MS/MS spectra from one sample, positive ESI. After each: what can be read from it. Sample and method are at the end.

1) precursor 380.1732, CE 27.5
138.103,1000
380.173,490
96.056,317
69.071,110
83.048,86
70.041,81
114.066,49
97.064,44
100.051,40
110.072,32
Likely formula C19H26ClN3O3 ([M+H]+, ion C19H27ClN3O3+). Class: Benzene and substituted derivatives.

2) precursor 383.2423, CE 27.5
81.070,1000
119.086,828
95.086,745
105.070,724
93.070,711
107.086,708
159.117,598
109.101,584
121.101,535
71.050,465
The ion is C21H35O6+. Class: Prenol lipids.

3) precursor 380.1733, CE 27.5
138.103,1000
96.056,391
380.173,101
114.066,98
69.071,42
Likely formula C19H26ClN3O3 ([M+H]+, ion C19H27ClN3O3+). Class: Benzene and substituted derivatives.

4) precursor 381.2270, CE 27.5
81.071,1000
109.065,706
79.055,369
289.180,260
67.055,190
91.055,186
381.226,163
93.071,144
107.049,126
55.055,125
Ion formula probably C21H33O6+.

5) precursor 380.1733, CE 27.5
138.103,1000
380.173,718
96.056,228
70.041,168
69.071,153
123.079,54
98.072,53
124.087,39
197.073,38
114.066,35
Likely formula C19H26ClN3O3 ([M+H]+, ion C19H27ClN3O3+). Class: Benzene and substituted derivatives.

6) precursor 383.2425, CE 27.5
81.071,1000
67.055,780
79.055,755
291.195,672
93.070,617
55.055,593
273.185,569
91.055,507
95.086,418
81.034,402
The ion is C21H35O6+.

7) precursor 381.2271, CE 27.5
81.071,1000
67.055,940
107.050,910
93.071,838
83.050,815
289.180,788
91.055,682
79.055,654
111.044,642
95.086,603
The ion is C21H33O6+.

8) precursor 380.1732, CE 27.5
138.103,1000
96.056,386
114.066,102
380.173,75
Likely formula C19H26ClN3O3 ([M+H]+, ion C19H27ClN3O3+). Class: Benzene and substituted derivatives.

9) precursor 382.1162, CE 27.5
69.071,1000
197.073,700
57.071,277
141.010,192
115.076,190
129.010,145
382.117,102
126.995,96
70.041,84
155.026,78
Unknown.

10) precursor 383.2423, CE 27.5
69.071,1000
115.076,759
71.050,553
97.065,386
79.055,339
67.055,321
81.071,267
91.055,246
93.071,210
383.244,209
The ion is C21H35O6+.

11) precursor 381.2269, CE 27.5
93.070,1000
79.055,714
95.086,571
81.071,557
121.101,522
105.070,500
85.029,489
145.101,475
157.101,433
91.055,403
The ion is C21H33O6+.

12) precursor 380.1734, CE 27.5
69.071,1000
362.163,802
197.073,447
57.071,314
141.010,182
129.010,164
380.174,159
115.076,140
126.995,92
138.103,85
Likely formula C19H26ClN3O3 ([M+H]+, ion C19H27ClN3O3+). Class: Phenol ethers.

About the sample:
Species named by the depositors: Cucurbita moschata
Instrument: Q Exactive
Data set: Reference metabolome of Cucurbita moschata, several tissues, redundant spectra removed
